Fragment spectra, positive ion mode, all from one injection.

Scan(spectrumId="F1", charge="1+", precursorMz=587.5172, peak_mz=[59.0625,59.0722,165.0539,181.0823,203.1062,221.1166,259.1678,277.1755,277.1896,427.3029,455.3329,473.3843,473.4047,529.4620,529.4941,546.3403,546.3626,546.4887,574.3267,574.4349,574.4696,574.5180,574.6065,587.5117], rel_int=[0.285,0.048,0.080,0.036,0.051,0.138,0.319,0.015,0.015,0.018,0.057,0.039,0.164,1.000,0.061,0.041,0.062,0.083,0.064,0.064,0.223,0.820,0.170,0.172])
The ion is C37H67N2O3+. This ion alone may not settle the call. RT 8.4 min.
Peak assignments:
587.5117 = precursor
546.4887 = C35H64NO3+
529.4620 = C35H61O3+
259.1678 = C17H23O2+
221.1166 = C13H17O3+
203.1062 = C13H15O2+
165.0539 = C9H9O3+

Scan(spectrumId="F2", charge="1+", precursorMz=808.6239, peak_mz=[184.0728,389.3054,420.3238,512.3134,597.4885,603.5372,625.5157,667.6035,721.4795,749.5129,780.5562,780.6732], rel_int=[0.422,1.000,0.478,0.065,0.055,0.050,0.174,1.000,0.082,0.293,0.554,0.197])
The ion is C47H87NO7P+. RT 8.2 min.
Peak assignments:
667.6035 = C45H79O3+
603.5372 = C39H71O4+
512.3134 = C27H47NO6P+
389.3054 = C25H41O3+
184.0728 = C5H15NO4P+

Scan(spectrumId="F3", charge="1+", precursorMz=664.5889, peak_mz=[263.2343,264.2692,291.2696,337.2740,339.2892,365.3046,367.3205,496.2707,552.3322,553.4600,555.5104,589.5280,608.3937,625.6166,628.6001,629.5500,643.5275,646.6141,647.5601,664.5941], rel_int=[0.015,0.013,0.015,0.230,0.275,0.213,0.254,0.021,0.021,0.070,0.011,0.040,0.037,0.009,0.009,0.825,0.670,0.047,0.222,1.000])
Level 3: DG 38:3 | C41H74O5 | [M+NH4]+. RT 8.2 min.
Peak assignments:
664.5941 = precursor
647.5601 = C41H75O5+
629.5500 = C41H73O4+
367.3205 = C23H43O3+
365.3046 = C23H41O3+
339.2892 = C21H39O3+
337.2740 = C21H37O3+

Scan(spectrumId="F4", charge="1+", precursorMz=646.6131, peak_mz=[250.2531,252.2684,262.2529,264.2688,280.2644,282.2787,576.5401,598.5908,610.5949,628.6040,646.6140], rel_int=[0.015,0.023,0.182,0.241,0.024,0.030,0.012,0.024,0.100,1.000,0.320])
Ion C42H80NO3+, likely [M+H]+ of C42H79NO3; structure open. RT 8.2 min.
Peak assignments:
646.6140 = precursor
628.6040 = C42H78NO2+
610.5949 = C42H76NO+
264.2688 = C18H34N+
262.2529 = C18H32N+

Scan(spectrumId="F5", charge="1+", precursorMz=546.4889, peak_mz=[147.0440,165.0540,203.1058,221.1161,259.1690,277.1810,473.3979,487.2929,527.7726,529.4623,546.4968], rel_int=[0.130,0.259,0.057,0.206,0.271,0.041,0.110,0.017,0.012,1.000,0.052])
The ion is C35H64NO3+. RT 8.4 min.
Peak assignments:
529.4623 = C35H61O3+
473.3979 = C31H53O3+
277.1810 = C17H25O3+
259.1690 = C17H23O2+
221.1161 = C13H17O3+
203.1058 = C13H15O2+
165.0540 = C9H9O3+
147.0440 = C9H7O2+

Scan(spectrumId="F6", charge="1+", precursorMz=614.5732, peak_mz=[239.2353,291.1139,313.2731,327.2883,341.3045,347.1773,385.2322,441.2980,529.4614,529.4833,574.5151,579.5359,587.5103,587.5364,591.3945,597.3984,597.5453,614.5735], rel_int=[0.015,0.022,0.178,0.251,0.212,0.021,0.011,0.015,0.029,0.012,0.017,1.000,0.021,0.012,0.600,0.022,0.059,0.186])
Level 3: DG 34:0 | C37H72O5 | [M+NH4]+. RT 8.5 min.
Peak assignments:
614.5735 = precursor
597.5453 = C37H73O5+
579.5359 = C37H71O4+
341.3045 = C21H41O3+
327.2883 = C20H39O3+
313.2731 = C19H37O3+

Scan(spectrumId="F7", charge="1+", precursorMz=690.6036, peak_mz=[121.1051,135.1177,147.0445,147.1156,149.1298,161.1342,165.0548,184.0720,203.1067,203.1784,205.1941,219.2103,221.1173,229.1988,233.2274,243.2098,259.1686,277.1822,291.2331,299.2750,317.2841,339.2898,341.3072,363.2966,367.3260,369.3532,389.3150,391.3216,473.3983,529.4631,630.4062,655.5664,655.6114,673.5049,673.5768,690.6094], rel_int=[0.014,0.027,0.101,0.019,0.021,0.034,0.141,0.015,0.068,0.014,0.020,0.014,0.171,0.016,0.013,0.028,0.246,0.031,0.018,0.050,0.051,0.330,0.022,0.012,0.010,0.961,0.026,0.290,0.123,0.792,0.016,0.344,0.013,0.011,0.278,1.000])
Fragments are those of a diacylglycerol. Mass fits DG 18:1_22:3, C43H76O5, as [M+NH4]+. RT 8.4 min.
Peak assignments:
690.6094 = precursor
673.5768 = C43H77O5+
655.5664 = C43H75O4+
529.4631 = C35H61O3+
473.3983 = C31H53O3+
391.3216 = C25H43O3+
369.3532 = C27H45+
339.2898 = C21H39O3+
317.2841 = C22H37O+
299.2750 = C22H35+
259.1686 = C17H23O2+
221.1173 = C13H17O3+
203.1067 = C13H15O2+
165.0548 = C9H9O3+
147.0445 = C9H7O2+

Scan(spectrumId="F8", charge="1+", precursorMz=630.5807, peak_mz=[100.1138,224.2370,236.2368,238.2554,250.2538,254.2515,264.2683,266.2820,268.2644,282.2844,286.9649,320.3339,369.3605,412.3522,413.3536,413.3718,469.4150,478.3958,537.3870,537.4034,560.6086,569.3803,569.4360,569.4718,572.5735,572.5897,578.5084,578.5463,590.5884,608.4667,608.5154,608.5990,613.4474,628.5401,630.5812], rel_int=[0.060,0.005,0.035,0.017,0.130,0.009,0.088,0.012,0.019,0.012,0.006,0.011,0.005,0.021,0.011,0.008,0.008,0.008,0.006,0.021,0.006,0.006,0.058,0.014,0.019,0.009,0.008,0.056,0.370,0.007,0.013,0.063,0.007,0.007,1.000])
Ion C39H77NNaO3+, likely [M+Na]+ of C39H77NO3; structure open. RT 8.3 min.
Peak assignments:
630.5812 = precursor
578.5463 = C35H73NNaO3+
268.2644 = C17H34NO+
250.2538 = C17H32N+
238.2554 = C16H32N+

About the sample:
Source: Mus musculus
Time: 10 months
Treatment: maternal Mediterranean high-fat diet, no BPA
Material: plasma
Study: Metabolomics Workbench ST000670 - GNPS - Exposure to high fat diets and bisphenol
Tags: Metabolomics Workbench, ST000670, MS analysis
